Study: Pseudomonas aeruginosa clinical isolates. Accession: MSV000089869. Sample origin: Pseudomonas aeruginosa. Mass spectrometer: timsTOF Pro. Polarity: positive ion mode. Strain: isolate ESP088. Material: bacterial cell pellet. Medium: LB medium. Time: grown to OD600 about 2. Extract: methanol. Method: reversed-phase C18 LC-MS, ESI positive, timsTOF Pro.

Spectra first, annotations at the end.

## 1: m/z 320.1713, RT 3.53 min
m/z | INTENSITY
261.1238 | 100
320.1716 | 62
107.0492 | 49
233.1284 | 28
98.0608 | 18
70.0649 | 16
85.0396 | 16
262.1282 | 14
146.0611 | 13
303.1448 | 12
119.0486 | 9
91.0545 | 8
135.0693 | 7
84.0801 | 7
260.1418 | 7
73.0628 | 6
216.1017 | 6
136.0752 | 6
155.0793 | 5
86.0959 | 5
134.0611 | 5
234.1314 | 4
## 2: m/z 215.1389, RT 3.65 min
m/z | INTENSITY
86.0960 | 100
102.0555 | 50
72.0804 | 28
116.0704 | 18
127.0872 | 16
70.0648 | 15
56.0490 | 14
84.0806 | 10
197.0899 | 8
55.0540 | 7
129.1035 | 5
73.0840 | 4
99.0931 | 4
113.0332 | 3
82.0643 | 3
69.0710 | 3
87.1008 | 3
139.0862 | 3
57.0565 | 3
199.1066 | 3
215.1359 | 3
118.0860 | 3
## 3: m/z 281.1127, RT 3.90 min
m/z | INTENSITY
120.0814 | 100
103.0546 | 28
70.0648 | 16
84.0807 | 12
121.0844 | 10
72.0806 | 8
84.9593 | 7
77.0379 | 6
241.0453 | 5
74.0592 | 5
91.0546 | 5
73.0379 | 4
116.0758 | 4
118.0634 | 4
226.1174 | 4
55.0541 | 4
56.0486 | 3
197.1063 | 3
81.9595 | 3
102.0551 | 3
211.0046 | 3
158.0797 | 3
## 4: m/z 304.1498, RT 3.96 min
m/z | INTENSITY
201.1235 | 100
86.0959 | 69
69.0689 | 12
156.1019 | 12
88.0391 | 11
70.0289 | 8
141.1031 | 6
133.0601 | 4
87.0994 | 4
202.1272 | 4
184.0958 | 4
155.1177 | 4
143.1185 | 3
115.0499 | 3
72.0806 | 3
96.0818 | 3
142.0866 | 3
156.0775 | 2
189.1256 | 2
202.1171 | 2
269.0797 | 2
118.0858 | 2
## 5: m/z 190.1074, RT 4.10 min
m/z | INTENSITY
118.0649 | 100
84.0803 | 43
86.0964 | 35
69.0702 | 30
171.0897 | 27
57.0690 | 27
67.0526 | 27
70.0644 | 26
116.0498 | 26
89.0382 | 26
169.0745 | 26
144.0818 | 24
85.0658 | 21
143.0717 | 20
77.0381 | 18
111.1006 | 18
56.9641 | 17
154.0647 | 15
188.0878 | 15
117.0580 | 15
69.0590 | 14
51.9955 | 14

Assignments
1 (320.1713): C15H22N5O3+; most likely C15H21N5O3 as [M+H]+. No structure assigned.
Candidates for C15H21N5O3 [M+H]+, with the chance of each: N=C(N)NCCCC1NC(=O)C(Cc2ccc(O)cc2)NC1=O: 50% | other: 50%
Annotated peaks: 320.1716 = precursor | 303.1448 = C15H19N4O3+ loss of NH3 | 261.1238 = C14H17N2O3+ loss of CH5N3 | 233.1284 = C13H17N2O2+ loss of C2H5N3O | 216.1017 = C13H14NO2+ loss of C2H8N4O | 146.0611 = C9H8NO+ loss of C6H14N4O2 | 136.0752 = C8H10NO+ loss of C7H12N4O2 | 134.0611 = C8H8NO+ loss of C7H14N4O2 | 119.0486 = C8H7O+ | 107.0492 = C7H7O+ | 98.0608 = C5H8NO+ | 91.0545 = C7H7+ | 86.0959 = C5H12N+ | 85.0396 = C3H5N2O+ | 84.0801 = C5H10N+ | 70.0649 = C4H8N+
2 (215.1389): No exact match. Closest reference: H-Leu-Ile-OH, CCC(C)C(NC(=O)C(N)CC(C)C)C(=O)O ([M+H]+ 245.1860), shifted by -30.0470 (-C2H6). Ion C10H19N2O3+, neutral C10H18N2O3. The formula is firmer than the structure.
Annotated peaks: 116.0704 = C5H10NO2+ loss of C5H9NO | 102.0555 = C4H8NO2+ loss of C6H11NO | 86.0960 = C5H12N+ loss of C5H7NO3 | 84.0806 = C5H10N+ loss of C5H9NO3 | 72.0804 = C4H10N+ loss of C6H9NO3 | 70.0648 = C4H8N+ loss of C6H11NO3 | 56.0490 = C3H6N+ loss of C7H13NO3 | 55.0540 = C4H7+ loss of C6H12N2O3
3 (281.1127): C13H17N2O5+; most likely C13H16N2O5 as [M+H]+. No structure assigned. Class: Carboxylic acids and derivatives.
Candidates for C13H16N2O5 [M+H]+, with the chance of each: H-phe-asp-oh, NC(Cc1ccccc1)C(=O)NC(CC(=O)O)C(=O)O: 44% | Asp-Phe, NC(CC(=O)O)C(=O)NC(Cc1ccccc1)C(=O)O: 11% | other: 45%
Annotated peaks: 120.0814 = C8H10N+ loss of C5H7NO5 | 103.0546 = C8H7+ loss of C5H10N2O5 | 91.0546 = C7H7+ loss of C6H10N2O5 | 84.0807 = C5H10N+ loss of C8H7NO5 | 77.0379 = C6H5+ | 74.0592 = C3H8NO+ | 72.0806 = C4H10N+ | 70.0648 = C4H8N+
4 (304.1498): C12H22N3O6+; most likely C12H21N3O6 as [M+H]+. No structure assigned. Class: Polypeptides.
Candidates for C12H21N3O6 [M+H]+, with the chance of each: Asp-Ile-Gly, CCC(C)C(NC(=O)C(N)CC(=O)O)C(=O)NCC(=O)O: 50% | other: 50%
Annotated peaks: 201.1235 = C9H17N2O3+ loss of C3H5NO3 | 156.1019 = C8H14NO2+ loss of C4H8N2O4 | 141.1031 = C7H13N2O+ loss of C5H9NO5 | 133.0601 = C4H9N2O3+ loss of C8H13NO3 | 88.0391 = C3H6NO2+ | 86.0959 = C5H12N+ | 70.0289 = C3H4NO+
5 (190.1074): Composition C8H16NO4+; not identified further.
Annotated peaks: 118.0649 = C8H8N+ loss of H8O4 | 117.0580 = C8H7N+• | 89.0382 = C7H5+ loss of CH11NO4 | 86.0964 = C5H12N+ loss of C3H4O4 | 85.0658 = C5H9O+ loss of C3H7NO3 | 84.0803 = C5H10N+ loss of C3H6O4 | 77.0381 = C6H5+ loss of C2H11NO4 | 70.0644 = C4H8N+ loss of C4H8O4 | 69.0702 = C5H9+ loss of C3H7NO4 | 57.0690 = C4H9+ loss of C4H7NO4
